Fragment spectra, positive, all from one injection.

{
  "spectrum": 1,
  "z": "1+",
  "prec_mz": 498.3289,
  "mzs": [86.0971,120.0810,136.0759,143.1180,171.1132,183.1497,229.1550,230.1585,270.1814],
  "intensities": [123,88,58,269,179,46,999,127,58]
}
Ion formula C24H44N5O6+; adduct and structure open. Estimated probability 0.92. Retention time: 250 s.
Annotated peaks: 270.1814: C13H24N3O3+; 229.1550: C11H21N2O3+; 183.1497: C10H19N2O+; 171.1132: C8H15N2O2+; 143.1180: C7H15N2O+; 136.0759: C8H10NO+; 120.0810: C8H10N+; 86.0971: C5H12N+

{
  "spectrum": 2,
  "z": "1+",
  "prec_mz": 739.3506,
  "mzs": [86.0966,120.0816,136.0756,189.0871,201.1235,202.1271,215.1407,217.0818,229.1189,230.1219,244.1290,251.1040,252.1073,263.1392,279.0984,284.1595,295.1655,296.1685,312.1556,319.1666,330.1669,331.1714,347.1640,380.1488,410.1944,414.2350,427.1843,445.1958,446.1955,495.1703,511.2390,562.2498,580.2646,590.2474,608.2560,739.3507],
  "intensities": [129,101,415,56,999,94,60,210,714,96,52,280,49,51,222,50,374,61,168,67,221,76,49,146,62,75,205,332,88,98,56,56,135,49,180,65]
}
C33H51N6O13+; most likely C33H50N6O13 as [M+H]+. No structure assigned. Estimated probability 0.98. Retention time: 252 s.
Annotated peaks: 739.3507: precursor; 608.2560: C27H38N5O11+; 590.2474: C27H36N5O10+; 495.1703: C16H27N6O12+; 427.1843: C18H27N4O8+; 347.1640: C23H23O3+; 330.1669: C14H24N3O6+; 312.1556: C14H22N3O5+; 295.1655: C15H23N2O4+; 263.1392: C14H19N2O3+; 244.1290: C10H18N3O4+; 229.1189: C10H17N2O4+; 217.0818: C8H13N2O5+; 201.1235: C9H17N2O3+; 189.0871: C7H13N2O4+; 136.0756: C8H10NO+; 120.0816: C8H10N+; 86.0966: C5H12N+

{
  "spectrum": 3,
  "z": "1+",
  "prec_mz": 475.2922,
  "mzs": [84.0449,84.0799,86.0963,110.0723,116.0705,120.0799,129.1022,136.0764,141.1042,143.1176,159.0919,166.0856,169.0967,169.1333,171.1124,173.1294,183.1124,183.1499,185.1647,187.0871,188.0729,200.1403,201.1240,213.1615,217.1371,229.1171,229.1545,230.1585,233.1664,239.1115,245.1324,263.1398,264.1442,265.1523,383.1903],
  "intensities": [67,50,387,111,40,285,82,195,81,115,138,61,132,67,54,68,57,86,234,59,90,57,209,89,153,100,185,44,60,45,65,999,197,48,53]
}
C25H39N4O5+; most likely C25H38N4O5 as [M+H]+. No structure assigned. Estimated probability 0.94. Retention time: 254 s.
Annotated peaks: 265.1523: C9H21N4O5+; 263.1398: C14H19N2O3+; 245.1324: C19H17+; 229.1545: C11H21N2O3+; 201.1240: C9H17N2O3+; 200.1403: C9H18N3O2+; 187.0871: C11H11N2O+; 185.1647: C10H21N2O+; 183.1499: C10H19N2O+; 183.1124: C9H15N2O2+; 173.1294: C8H17N2O2+; 171.1124: C8H15N2O2+; 169.1333: C9H17N2O+; 169.0967: C8H13N2O2+; 159.0919: C10H11N2+; 143.1176: C7H15N2O+; 136.0764: C8H10NO+; 129.1022: C6H13N2O+; 116.0705: C5H10NO2+; 110.0723: C5H8N3+; 86.0963: C5H12N+; 84.0449: C4H6NO+

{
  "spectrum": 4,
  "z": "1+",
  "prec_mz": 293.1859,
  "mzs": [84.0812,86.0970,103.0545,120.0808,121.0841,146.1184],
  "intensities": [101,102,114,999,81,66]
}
C16H25N2O3+; most likely C16H24N2O3 as [M+H]+. No structure assigned. Estimated probability 0.96. Retention time: 256 s.
Possible structures for C16H24N2O3 [M+H]+ (probability): COC(=O)C(CC(C)C)NC(=O)C(N)Cc1ccccc1 (46%); COC(=O)C(Cc1ccccc1)NC(=O)C(N)CC(C)C (7%); CCC(C)C(NC(=O)C(N)Cc1ccccc1)C(=O)OC (in silico) (3%); other (44%)
Annotated peaks: 146.1184: C7H16NO2+; 120.0808: C8H10N+; 103.0545: C8H7+; 86.0970: C5H12N+; 84.0812: C5H10N+

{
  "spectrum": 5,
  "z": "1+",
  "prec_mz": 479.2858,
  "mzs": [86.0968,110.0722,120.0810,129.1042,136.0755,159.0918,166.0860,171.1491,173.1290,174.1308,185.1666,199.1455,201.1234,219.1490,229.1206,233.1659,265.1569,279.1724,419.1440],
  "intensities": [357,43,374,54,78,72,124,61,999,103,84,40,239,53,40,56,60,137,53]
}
C24H39N4O6+; most likely C24H38N4O6 as [M+H]+. No structure assigned. Estimated probability 0.96. Retention time: 257 s.
Annotated peaks: 233.1659: C14H21N2O+; 219.1490: C13H19N2O+; 201.1234: C9H17N2O3+; 199.1455: C10H19N2O2+; 173.1290: C8H17N2O2+; 171.1491: C9H19N2O+; 166.0860: C9H12NO2+; 159.0918: C10H11N2+; 136.0755: C8H10NO+; 120.0810: C8H10N+; 110.0722: C5H8N3+; 86.0968: C5H12N+

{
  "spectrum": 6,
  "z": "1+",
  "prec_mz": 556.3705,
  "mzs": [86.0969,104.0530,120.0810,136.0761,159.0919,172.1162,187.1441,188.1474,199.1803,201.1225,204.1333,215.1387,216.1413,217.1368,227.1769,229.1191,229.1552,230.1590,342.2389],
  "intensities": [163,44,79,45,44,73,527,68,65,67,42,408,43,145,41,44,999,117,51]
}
C27H50N5O7+; most likely C27H49N5O7 as [M+H]+. No structure assigned. Estimated probability 0.96. Retention time: 257 s.
Annotated peaks: 342.2389: C17H32N3O4+; 229.1552: C11H21N2O3+; 229.1191: C10H17N2O4+; 227.1769: C12H23N2O2+; 215.1387: C10H19N2O3+; 199.1803: C11H23N2O+; 187.1441: C9H19N2O2+; 159.0919: C10H11N2+; 136.0761: C8H10NO+; 120.0810: C8H10N+; 86.0969: C5H12N+

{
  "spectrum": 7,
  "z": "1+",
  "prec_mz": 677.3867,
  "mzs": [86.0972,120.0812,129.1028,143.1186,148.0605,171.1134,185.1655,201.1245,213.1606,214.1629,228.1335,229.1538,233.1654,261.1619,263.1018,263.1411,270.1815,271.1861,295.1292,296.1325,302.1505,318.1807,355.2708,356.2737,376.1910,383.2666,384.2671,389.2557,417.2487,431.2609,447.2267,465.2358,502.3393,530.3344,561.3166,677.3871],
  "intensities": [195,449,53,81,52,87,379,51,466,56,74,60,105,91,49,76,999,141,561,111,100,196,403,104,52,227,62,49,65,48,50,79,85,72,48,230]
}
C33H53N6O9+; most likely C33H52N6O9 as [M+H]+. No structure assigned. Estimated probability 0.93. Retention time: 260 s.
Annotated peaks: 677.3871: precursor; 465.2358: C22H33N4O7+; 431.2609: C18H35N6O6+; 417.2487: C21H37O8+; 383.2666: C19H35N4O4+; 355.2708: C18H35N4O3+; 302.1505: C16H20N3O3+; 295.1292: C14H19N2O5+; 270.1815: C13H24N3O3+; 233.1654: C14H21N2O+; 213.1606: C11H21N2O2+; 201.1245: C9H17N2O3+; 185.1655: C10H21N2O+; 171.1134: C8H15N2O2+; 148.0605: C5H10NO4+; 143.1186: C7H15N2O+; 129.1028: C6H13N2O+; 120.0812: C8H10N+; 86.0972: C5H12N+

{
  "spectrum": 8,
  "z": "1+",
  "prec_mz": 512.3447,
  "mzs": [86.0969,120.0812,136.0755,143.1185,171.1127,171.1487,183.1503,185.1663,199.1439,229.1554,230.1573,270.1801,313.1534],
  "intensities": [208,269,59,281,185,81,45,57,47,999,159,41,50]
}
C25H46N5O6+; most likely C25H45N5O6 as [M+H]+. No structure assigned. Class: Polypeptides. Estimated probability 0.94. Retention time: 264 s.
Annotated peaks: 229.1554: C11H21N2O3+; 199.1439: C10H19N2O2+; 183.1503: C10H19N2O+; 171.1487: C9H19N2O+; 171.1127: C8H15N2O2+; 143.1185: C7H15N2O+; 136.0755: C8H10NO+; 120.0812: C8H10N+; 86.0969: C5H12N+

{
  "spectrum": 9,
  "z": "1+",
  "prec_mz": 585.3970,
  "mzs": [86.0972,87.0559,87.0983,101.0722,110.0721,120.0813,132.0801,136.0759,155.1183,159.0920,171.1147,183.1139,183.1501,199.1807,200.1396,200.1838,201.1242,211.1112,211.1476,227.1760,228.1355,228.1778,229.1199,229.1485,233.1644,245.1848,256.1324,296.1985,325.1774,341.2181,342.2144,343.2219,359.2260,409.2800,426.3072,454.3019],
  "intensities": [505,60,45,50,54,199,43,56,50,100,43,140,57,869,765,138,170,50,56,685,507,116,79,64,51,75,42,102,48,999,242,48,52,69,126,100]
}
C28H53N6O7+; most likely C28H52N6O7 as [M+H]+. No structure assigned. Estimated probability 0.96. Retention time: 266 s.
Annotated peaks: 454.3019: C22H40N5O5+; 426.3072: C21H40N5O4+; 359.2260: C11H31N6O7+; 342.2144: C15H28N5O4+; 341.2181: C16H29N4O4+; 325.1774: C16H25N2O5+; 296.1985: C15H26N3O3+; 229.1199: C11H13N6+; 228.1355: C10H18N3O3+; 227.1760: C12H23N2O2+; 211.1476: C16H19+; 201.1242: C9H17N2O3+; 200.1396: C9H18N3O2+; 199.1807: C11H23N2O+; 183.1501: C10H19N2O+; 183.1139: C9H15N2O2+; 159.0920: C10H11N2+; 155.1183: C8H15N2O+; 136.0759: C8H10NO+; 132.0801: C9H10N+; 120.0813: C8H10N+; 110.0721: C5H8N3+; 87.0559: C3H7N2O+; 86.0972: C5H12N+

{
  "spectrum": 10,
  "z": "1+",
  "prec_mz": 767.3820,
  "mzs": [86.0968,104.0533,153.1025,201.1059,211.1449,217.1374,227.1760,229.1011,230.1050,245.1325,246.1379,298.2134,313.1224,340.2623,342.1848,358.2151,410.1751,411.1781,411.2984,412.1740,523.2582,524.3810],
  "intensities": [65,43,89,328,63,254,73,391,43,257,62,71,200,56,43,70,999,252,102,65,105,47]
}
C36H59N6O8S2+; most likely C36H58N6O8S2 as [M+H]+. No structure assigned. Estimated probability 0.97. Retention time: 268 s.
Annotated peaks: 411.2984: C21H39N4O4+; 298.2134: C15H28N3O3+; 227.1760: C12H23N2O2+; 217.1374: C10H21N2OS+; 211.1449: C11H19N2O2+; 201.1059: C9H17N2OS+; 153.1025: C8H13N2O+; 104.0533: C4H10NS+; 86.0968: C5H12N+

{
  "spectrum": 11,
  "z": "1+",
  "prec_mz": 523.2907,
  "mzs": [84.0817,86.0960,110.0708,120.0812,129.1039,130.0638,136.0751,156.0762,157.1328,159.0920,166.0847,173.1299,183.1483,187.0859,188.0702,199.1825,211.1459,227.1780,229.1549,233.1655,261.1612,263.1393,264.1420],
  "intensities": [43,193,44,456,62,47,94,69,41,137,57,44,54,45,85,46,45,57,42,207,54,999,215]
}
Ion formula C29H39N4O5+; adduct and structure open. Estimated probability 0.99. Retention time: 269 s.
Annotated peaks: 263.1393: C14H19N2O3+; 261.1612: C15H21N2O2+; 233.1655: C14H21N2O+; 229.1549: C11H21N2O3+; 188.0702: C11H10NO2+; 159.0920: C10H11N2+; 156.0762: C6H10N3O2+; 136.0751: C8H10NO+; 120.0812: C8H10N+; 110.0708: C5H8N3+; 86.0960: C5H12N+; 84.0817: C5H10N+

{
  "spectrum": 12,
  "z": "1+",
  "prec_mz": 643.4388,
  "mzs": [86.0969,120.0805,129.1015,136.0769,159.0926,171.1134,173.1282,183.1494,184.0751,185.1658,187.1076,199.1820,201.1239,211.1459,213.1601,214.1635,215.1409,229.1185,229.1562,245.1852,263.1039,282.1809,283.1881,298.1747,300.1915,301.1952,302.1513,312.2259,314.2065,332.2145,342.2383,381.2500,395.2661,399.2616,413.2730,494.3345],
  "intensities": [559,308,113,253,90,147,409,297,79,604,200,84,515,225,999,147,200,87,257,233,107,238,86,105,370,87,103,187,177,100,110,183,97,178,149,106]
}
C31H59N6O8+; most likely C31H58N6O8 as [M+H]+. No structure assigned. Estimated probability 0.95. Retention time: 270 s.
Annotated peaks: 494.3345: C25H44N5O5+; 413.2730: C15H37N6O7+; 399.2616: C19H35N4O5+; 332.2145: C24H28O+•; 314.2065: C13H26N6O3+•; 312.2259: C11H30N5O5+; 302.1513: C16H20N3O3+; 300.1915: C14H26N3O4+; 282.1809: C14H24N3O3+; 229.1185: C10H17N2O4+; 213.1601: C11H21N2O2+; 201.1239: C9H17N2O3+; 187.1076: C8H15N2O3+; 185.1658: C10H21N2O+; 183.1494: C10H19N2O+; 173.1282: C8H17N2O2+; 171.1134: C8H15N2O2+; 159.0926: C10H11N2+; 136.0769: C8H10NO+; 120.0805: C8H10N+; 86.0969: C5H12N+

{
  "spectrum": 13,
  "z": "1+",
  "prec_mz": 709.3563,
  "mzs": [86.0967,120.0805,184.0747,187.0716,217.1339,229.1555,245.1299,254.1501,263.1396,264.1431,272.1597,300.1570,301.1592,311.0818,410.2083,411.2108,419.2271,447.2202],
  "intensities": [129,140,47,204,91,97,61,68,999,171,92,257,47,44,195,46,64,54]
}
C36H49N6O9+; most likely C36H48N6O9 as [M+H]+. No structure assigned. Estimated probability 0.93. Retention time: 280 s.
Annotated peaks: 447.2202: C17H31N6O8+; 410.2083: C23H28N3O4+; 311.0818: C20H11N2O2+; 300.1570: C13H22N3O5+; 263.1396: C14H19N2O3+; 254.1501: C12H20N3O3+; 245.1299: C14H17N2O2+; 229.1555: C11H21N2O3+; 217.1339: C13H17N2O+; 187.0716: C7H11N2O4+; 120.0805: C8H10N+; 86.0967: C5H12N+

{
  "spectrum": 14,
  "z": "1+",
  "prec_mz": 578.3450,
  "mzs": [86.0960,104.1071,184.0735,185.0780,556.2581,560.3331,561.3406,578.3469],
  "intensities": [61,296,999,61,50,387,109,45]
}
C28H53NO9P+; most likely C28H52NO9P as [M+H]+. No structure assigned. Estimated probability 0.99. Retention time: 299 s.
Annotated peaks: 578.3469: precursor; 184.0735: C5H15NO4P+; 104.1071: C5H14NO+; 86.0960: C5H12N+

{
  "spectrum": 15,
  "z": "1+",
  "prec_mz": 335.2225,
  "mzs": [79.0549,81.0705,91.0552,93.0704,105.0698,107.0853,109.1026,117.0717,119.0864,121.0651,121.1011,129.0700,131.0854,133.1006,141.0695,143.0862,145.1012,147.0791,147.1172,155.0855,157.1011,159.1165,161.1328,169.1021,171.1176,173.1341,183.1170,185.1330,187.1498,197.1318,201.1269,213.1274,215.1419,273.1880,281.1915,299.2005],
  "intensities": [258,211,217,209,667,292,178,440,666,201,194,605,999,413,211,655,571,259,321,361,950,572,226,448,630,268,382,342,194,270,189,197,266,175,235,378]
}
Ion formula C20H31O4+; adduct and structure open. Estimated probability 1.00. Retention time: 318 s.
Annotated peaks: 299.2005: C20H27O2+ loss of 2 H2O; 281.1915: C20H25O+ loss of 3 H2O; 201.1269: C14H17O+; 185.1330: C14H17+; 183.1170: C14H15+; 171.1176: C13H15+; 169.1021: C13H13+; 161.1328: C12H17+; 159.1165: C12H15+; 157.1011: C12H13+; 155.0855: C12H11+; 147.1172: C11H15+; 145.1012: C11H13+; 143.0862: C11H11+; 141.0695: C11H9+; 133.1006: C10H13+; 131.0854: C10H11+; 129.0700: C10H9+; 121.1011: C9H13+; 121.0651: C8H9O+; 119.0864: C9H11+; 107.0853: C8H11+; 105.0698: C8H9+; 93.0704: C7H9+; 91.0552: C7H7+; 81.0705: C6H9+; 79.0549: C6H7+

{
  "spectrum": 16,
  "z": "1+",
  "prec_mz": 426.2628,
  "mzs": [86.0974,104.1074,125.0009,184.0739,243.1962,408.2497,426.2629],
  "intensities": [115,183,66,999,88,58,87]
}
Lipid: LPC 11:0 (C19H40NO7P, [M+H]+). Retention time: 322 s.
Annotated peaks: 426.2629: precursor; 243.1962: C14H27O3+; 184.0739: C5H15NO4P+; 125.0009: C2H6O4P+; 104.1074: C5H14NO+; 86.0974: C5H12N+

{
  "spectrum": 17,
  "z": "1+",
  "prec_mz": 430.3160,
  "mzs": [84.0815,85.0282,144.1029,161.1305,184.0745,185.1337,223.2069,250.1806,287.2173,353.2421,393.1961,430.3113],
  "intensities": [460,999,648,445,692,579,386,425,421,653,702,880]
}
[M+H]+ of CAR 16:1;O2, C23H43NO6 (rule-based lipid annotation). Retention time: 325 s.
Annotated peaks: 223.2069: C15H27O+; 185.1337: C14H17+; 144.1029: C7H14NO2+; 85.0282: C4H5O2+; 84.0815: C5H10N+

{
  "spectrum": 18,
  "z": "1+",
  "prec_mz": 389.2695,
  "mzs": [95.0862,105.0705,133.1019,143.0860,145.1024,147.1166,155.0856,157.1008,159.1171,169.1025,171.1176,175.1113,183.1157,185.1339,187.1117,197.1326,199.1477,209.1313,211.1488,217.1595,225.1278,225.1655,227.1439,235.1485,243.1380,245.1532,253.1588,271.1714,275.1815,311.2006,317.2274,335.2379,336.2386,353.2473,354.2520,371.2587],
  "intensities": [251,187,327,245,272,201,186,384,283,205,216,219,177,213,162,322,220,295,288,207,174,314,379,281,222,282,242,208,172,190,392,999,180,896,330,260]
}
Ion formula C24H37O4+; adduct and structure open. Estimated probability 1.00. Retention time: 326 s.
Annotated peaks: 371.2587: C24H35O3+ loss of H2O; 353.2473: C24H33O2+ loss of 2 H2O; 335.2379: C24H31O+ loss of 3 H2O; 317.2274: C24H29+ loss of H8O4; 311.2006: C21H27O2+ loss of C3H10O2; 245.1532: C16H21O2+; 243.1380: C16H19O2+; 227.1439: C16H19O+; 217.1595: C15H21O+; 211.1488: C16H19+; 199.1477: C15H19+; 197.1326: C15H17+; 187.1117: C13H15O+; 175.1113: C12H15O+; 171.1176: C13H15+; 169.1025: C13H13+; 159.1171: C12H15+; 157.1008: C12H13+; 155.0856: C12H11+; 147.1166: C11H15+; 145.1024: C11H13+; 143.0860: C11H11+; 133.1019: C10H13+; 105.0705: C8H9+; 95.0862: C7H11+

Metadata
Sample origin: Kyphosus
Acquired on: maXis
Study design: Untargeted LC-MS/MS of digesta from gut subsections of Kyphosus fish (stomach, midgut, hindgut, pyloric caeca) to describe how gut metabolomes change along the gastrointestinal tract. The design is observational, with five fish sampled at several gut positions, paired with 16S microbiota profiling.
Method: polar C18, ESI positive, DDA, maXis HD
Material: gut digesta
Extract: 50% MeOH/H2O
Gut section: midgut 1
Study: Fishgut Samples from Kona June 2019
